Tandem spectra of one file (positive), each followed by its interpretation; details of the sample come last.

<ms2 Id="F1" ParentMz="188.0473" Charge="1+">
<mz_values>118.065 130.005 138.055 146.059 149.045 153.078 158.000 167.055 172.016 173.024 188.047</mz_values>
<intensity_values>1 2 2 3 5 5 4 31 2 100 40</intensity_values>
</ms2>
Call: Composition C8H11ClNO2+; not identified further. May be an in-source fragment. Eluted at 210 s.
Assigned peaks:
  188.047 = C8H11ClNO2+ (precursor)
  173.024 = C7H8ClNO2+•

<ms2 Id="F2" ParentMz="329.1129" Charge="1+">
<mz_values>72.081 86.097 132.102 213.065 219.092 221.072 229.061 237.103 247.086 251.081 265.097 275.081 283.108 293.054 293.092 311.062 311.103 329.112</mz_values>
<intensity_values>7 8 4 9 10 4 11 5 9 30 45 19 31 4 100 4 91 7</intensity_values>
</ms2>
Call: C17H17N2O5+; most likely C17H16N2O5 as [M+H]+. No structure assigned. Class: Harmala alkaloids. Eluted at 209 s.
Assigned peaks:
  329.112 = C17H17N2O5+ (precursor)
  311.103 = C17H15N2O4+
  293.092 = C17H13N2O3+
  283.108 = C16H15N2O3+
  265.097 = C16H13N2O2+
  251.081 = C15H11N2O2+
  237.103 = C15H13N2O+
  229.061 = C12H9N2O3+
  221.072 = C14H9N2O+
  219.092 = C15H11N2+
  72.081 = C4H10N+
Structure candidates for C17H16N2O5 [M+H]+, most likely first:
  O=C(O)c1cc2c([nH]c3ccccc32)c(C(=O)CCC(O)CO)n1 (in silico), p=17%
  not listed, p=83%

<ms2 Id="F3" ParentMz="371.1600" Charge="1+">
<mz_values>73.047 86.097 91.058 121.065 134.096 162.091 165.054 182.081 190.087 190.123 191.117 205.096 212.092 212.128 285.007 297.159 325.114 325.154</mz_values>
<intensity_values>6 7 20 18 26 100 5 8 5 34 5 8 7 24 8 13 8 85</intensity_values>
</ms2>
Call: C20H23N2O5+; most likely C20H22N2O5 as [M+H]+. No structure assigned. Class: Carboxylic acids and derivatives. Eluted at 212 s.
Assigned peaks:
  212.092 = C10H14NO4+
  190.123 = C12H16NO+
  190.087 = C11H12NO2+
  182.081 = C9H12NO3+
  165.054 = C9H9O3+
  162.091 = C10H12NO+
  134.096 = C9H12N+
  121.065 = C8H9O+
  86.097 = C5H12N+

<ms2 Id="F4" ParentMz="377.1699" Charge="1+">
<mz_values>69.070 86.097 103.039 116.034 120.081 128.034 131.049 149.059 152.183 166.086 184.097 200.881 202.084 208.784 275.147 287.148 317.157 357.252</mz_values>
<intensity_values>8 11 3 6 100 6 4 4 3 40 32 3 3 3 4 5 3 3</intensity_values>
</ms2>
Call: C19H25N2O6+; most likely C19H24N2O6 as [M+H]+. No structure assigned. Class: Carboxylic acids and derivatives. Eluted at 207 s.
Assigned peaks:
  184.097 = C9H14NO3+
  166.086 = C9H12NO2+
  149.059 = C9H9O2+
  128.034 = C5H6NO3+
  120.081 = C8H10N+
  116.034 = C4H6NO3+
  86.097 = C5H12N+
  69.070 = C5H9+
Structure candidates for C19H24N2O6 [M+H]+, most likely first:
  CCC(C)C(NC(=O)C=CC(=O)O)C(=O)NC(Cc1ccccc1)C(=O)O (in silico), p=10%
  not listed, p=90%

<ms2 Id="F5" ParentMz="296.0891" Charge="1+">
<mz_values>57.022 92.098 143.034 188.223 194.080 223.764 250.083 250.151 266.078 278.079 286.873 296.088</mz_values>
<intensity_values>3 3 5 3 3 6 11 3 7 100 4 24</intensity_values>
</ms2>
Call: Composition C15H15NNaO4+; not identified further. Another ion of the same compound would help confirm this. Eluted at 199 s.
Assigned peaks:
  296.088 = C15H15NNaO4+ (precursor)
  278.079 = C15H13NNaO3+
  143.034 = C6H7O4+

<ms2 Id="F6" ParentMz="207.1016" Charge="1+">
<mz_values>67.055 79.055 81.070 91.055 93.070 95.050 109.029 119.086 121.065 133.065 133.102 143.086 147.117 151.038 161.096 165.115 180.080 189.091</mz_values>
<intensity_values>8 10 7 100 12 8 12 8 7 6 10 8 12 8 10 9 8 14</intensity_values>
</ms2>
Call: Composition C12H15O3+; not identified further. Eluted at 206 s.
Assigned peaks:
  189.091 = C12H13O2+
  161.096 = C11H13O+
  151.038 = C8H7O3+
  143.086 = C11H11+
  133.102 = C10H13+
  133.065 = C9H9O+
  121.065 = C8H9O+
  119.086 = C9H11+
  109.029 = C6H5O2+
  95.050 = C6H7O+
  93.070 = C7H9+
  91.055 = C7H7+
  81.070 = C6H9+
  79.055 = C6H7+
  67.055 = C5H7+

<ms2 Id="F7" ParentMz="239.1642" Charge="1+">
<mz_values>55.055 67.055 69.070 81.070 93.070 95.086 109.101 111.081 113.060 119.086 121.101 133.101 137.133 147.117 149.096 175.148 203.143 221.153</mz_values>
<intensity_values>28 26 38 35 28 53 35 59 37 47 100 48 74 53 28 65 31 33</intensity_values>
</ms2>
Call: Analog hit: 5-hydroxyculmorin | CC1(C)C(O)CCC2(C)C3C(O)CC2(C)C(O)C31 | [M+H-H2O]+ | delta +1.9793 | +O -CH2. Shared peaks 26, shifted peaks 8. That gives C14H23O3+. Treat the relationship as a lead only. Eluted at 218 s.
Assigned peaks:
  203.143 = C14H19O+
  175.148 = C13H19+
  149.096 = C10H13O+
  147.117 = C11H15+
  137.133 = C10H17+
  133.101 = C10H13+
  121.101 = C9H13+
  119.086 = C9H11+
  113.060 = C6H9O2+
  111.081 = C7H11O+
  109.101 = C8H13+
  95.086 = C7H11+
  93.070 = C7H9+
  81.070 = C6H9+
  69.070 = C5H9+
  67.055 = C5H7+

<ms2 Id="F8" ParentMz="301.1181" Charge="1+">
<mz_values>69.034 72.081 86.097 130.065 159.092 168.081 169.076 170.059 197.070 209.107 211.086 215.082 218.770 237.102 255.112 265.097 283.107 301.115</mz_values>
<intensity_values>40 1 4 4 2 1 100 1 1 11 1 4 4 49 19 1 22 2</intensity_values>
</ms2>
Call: C16H17N2O4+; most likely C16H16N2O4 as [M+H]+. No structure assigned. Eluted at 201 s.
Assigned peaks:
  301.115 = C16H17N2O4+ (precursor)
  283.107 = C16H15N2O3+
  237.102 = C15H13N2O+
  215.082 = C12H11N2O2+
  209.107 = C14H13N2+
  169.076 = C11H9N2+
  69.034 = C4H5O+

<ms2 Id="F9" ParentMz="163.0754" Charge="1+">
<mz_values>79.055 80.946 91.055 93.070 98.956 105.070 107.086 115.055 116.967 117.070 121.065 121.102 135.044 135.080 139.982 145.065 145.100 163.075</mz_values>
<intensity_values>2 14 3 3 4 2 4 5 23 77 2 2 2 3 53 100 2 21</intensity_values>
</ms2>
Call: C10H11O2+; most likely C10H10O2 as [M+H]+. No structure assigned. Eluted at 213 s.
Assigned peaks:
  163.075 = C10H11O2+ (precursor)
  145.065 = C10H9O+
  117.070 = C9H9+
  115.055 = C9H7+

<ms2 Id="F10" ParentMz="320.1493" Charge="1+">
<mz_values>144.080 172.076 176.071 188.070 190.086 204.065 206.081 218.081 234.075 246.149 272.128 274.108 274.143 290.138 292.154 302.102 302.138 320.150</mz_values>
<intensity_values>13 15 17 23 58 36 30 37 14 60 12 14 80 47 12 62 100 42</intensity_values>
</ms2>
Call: Composition C17H22NO5+; not identified further. Eluted at 208 s.
Assigned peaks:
  320.150 = C17H22NO5+ (precursor)
  302.138 = C17H20NO4+
  292.154 = C16H22NO4+
  290.138 = C16H20NO4+
  274.108 = C15H16NO4+
  272.128 = C16H18NO3+
  246.149 = C15H20NO2+
  218.081 = C12H12NO3+
  206.081 = C11H12NO3+
  204.065 = C11H10NO3+
  190.086 = C11H12NO2+
  188.070 = C11H10NO2+
  176.071 = C10H10NO2+
  172.076 = C11H10NO+
  144.080 = C10H10N+

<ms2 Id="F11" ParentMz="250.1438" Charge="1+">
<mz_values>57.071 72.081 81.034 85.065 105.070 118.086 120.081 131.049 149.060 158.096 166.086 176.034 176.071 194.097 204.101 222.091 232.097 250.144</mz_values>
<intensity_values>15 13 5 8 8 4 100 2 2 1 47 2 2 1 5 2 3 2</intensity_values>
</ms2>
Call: Level 3: C14H19NO3 | [M+H]+ | 2-pentanamido-3-phenylpropanoic acid or isomer | CCCCC(=O)NC(Cc1ccccc1)C(=O)O. Eluted at 218 s.
Assigned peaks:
  250.144 = C14H20NO3+ (precursor)
  166.086 = C9H12NO2+
  149.060 = C9H9O2+
  131.049 = C9H7O+
  120.081 = C8H10N+
  85.065 = C5H9O+
  57.071 = C4H9+

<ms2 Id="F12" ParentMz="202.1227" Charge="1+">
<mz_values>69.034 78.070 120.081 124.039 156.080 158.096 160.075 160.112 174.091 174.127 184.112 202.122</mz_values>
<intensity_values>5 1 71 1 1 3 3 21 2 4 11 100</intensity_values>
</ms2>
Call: Composition C13H16NO+; not identified further. Eluted at 208 s.
Assigned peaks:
  202.122 = C13H16NO+ (precursor)
  184.112 = C13H14N+
  174.127 = C12H16N+
  160.112 = C11H14N+
  160.075 = C10H10NO+
  158.096 = C11H12N+
  120.081 = C8H10N+
  69.034 = C4H5O+

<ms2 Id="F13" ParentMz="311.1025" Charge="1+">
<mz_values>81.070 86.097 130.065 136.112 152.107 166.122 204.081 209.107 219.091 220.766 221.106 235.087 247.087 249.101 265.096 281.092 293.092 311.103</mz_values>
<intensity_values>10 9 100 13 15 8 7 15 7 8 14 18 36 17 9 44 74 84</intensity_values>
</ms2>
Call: C17H15N2O4+; most likely C17H14N2O4 as [M+H]+. No structure assigned. Eluted at 203 s.
Assigned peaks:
  311.103 = C17H15N2O4+ (precursor)
  293.092 = C17H13N2O3+
  281.092 = C16H13N2O3+
  247.087 = C16H11N2O+
  235.087 = C15H11N2O+
  209.107 = C14H13N2+
  204.081 = C15H10N+
  130.065 = C9H8N+
  81.070 = C6H9+

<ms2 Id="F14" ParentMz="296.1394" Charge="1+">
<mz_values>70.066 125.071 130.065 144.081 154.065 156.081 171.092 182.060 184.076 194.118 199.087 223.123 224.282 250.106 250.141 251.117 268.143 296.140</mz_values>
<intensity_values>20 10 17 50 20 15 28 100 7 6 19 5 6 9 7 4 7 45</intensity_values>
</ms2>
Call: C17H18N3O2+; most likely C17H17N3O2 as [M+H]+. No structure assigned. Eluted at 210 s.
Assigned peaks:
  296.140 = C17H18N3O2+ (precursor)
  223.123 = C15H15N2+
  199.087 = C12H11N2O+
  184.076 = C12H10NO+
  182.060 = C12H8NO+
  171.092 = C11H11N2+
  156.081 = C11H10N+
  154.065 = C11H8N+
  144.081 = C10H10N+
  130.065 = C9H8N+
  125.071 = C6H9N2O+
  70.066 = C4H8N+
Structure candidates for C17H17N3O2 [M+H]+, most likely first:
  O=C1C2Cc3c([nH]c4ccccc34)CN2C(=O)C2CCCN12, p=48%
  Cc1[nH]c2ccccc2c1C=C1NC(=O)C2CCCN2C1=O, p=5%
  O=C1C2Cc3c([nH]c4ccccc34)CN2C(=O)CN1C1CC1, p=4%
  not listed, p=43%

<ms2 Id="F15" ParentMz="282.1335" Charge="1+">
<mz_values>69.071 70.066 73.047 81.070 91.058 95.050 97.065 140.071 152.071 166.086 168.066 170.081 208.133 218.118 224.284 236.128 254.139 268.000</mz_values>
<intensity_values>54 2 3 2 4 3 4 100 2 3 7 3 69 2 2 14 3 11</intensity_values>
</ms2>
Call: C14H20NO5+; most likely C14H19NO5 as [M+H]+. No structure assigned. Class: Carboxylic acids and derivatives. Eluted at 207 s.
Assigned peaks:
  236.128 = C13H18NO3+
  208.133 = C12H18NO2+
  168.066 = C8H10NO3+
  140.071 = C7H10NO2+
  97.065 = C6H9O+
  69.071 = C5H9+
Structure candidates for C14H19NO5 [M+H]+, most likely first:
  CCC(C)C(C(=O)O)N1C(=O)C2C3CCC(O3)C2C1=O, p=18%
  CC(C)CC(C(=O)O)N1C(=O)C2C3CCC(O3)C2C1=O, p=6%
  not listed, p=76%

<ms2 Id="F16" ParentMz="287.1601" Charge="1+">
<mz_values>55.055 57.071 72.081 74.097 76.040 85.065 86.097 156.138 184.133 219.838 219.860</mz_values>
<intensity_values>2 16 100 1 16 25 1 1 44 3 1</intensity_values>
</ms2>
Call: C13H23N2O5+; most likely C13H22N2O5 as [M+H]+. No structure assigned. Class: Carboxylic acids and derivatives. Eluted at 202 s.
Assigned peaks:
  184.133 = C10H18NO2+
  85.065 = C5H9O+
  76.040 = C2H6NO2+
  72.081 = C4H10N+
  57.071 = C4H9+

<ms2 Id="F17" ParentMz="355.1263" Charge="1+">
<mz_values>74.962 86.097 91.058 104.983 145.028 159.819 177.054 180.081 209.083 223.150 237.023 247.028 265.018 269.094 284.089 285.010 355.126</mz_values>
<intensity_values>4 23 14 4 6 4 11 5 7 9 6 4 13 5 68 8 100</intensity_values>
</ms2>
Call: Composition C17H20N2NaO5+; not identified further. Another ion of the same compound would help confirm this. Eluted at 200 s.
Assigned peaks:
  355.126 = C17H20N2NaO5+ (precursor)
  284.089 = C14H15NNaO4+
  180.081 = C13H10N+
  177.054 = C10H9O3+
  145.028 = C9H5O2+
  86.097 = C5H12N+

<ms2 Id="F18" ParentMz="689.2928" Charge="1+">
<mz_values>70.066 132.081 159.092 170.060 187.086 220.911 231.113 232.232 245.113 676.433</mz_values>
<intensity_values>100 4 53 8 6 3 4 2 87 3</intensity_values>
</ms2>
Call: Composition C35H41N6O9+; not identified further. Eluted at 210 s.
Assigned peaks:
  245.113 = C10H17N2O5+
  187.086 = C11H11N2O+
  170.060 = C11H8NO+
  159.092 = C10H11N2+
  70.066 = C4H8N+

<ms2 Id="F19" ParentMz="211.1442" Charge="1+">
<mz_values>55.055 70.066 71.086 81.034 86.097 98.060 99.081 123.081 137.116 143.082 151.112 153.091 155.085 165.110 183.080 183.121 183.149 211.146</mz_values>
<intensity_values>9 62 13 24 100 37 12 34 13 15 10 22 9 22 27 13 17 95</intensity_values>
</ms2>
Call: C11H19N2O2+; most likely C11H18N2O2 as [M+H]+. No structure assigned. Eluted at 216 s.
Assigned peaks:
  211.146 = C11H19N2O2+ (precursor)
  183.149 = C10H19N2O+
  153.091 = C9H13O2+
  151.112 = C10H15O+
  143.082 = C6H11N2O2+
  123.081 = C8H11O+
  99.081 = C6H11O+
  98.060 = C5H8NO+
  86.097 = C5H12N+
  81.034 = C5H5O+
  71.086 = C5H11+
  70.066 = C4H8N+
  55.055 = C4H7+
Structure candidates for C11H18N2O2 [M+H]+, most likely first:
  Cyclo(proline-leucine), CC(C)CC1NC(=O)C2CCCN2C1=O, p=46%
  not listed, p=54%

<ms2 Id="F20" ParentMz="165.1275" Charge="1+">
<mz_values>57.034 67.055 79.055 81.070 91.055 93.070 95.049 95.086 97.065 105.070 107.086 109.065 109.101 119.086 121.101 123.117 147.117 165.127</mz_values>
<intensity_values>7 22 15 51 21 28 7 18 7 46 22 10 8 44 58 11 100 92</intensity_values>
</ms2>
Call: C11H17O+; most likely C11H16O as [M+H]+. No structure assigned. Class: Organooxygen compounds. Eluted at 218 s.
Assigned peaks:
  165.127 = C11H17O+ (precursor)
  147.117 = C11H15+
  123.117 = C9H15+
  121.101 = C9H13+
  119.086 = C9H11+
  109.101 = C8H13+
  109.065 = C7H9O+
  107.086 = C8H11+
  105.070 = C8H9+
  97.065 = C6H9O+
  95.086 = C7H11+
  95.049 = C6H7O+
  93.070 = C7H9+
  91.055 = C7H7+
  81.070 = C6H9+
  79.055 = C6H7+
  67.055 = C5H7+
  57.034 = C3H5O+
Structure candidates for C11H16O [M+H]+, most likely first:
  bicyclo[5.3.1]undec-7-en-2-one, O=C1CCCCC2=CCCC1C2, p=10%
  not listed, p=90%

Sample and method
The study covers: Botrytis cinerea, Bacillus subtilis
Acquired on: Q Exactive HF
Preparation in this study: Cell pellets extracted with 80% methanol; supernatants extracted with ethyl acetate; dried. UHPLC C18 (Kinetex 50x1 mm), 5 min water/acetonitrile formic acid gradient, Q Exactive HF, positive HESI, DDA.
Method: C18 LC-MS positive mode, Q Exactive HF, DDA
Dataset: Botrytis-Bacillus - Interaction
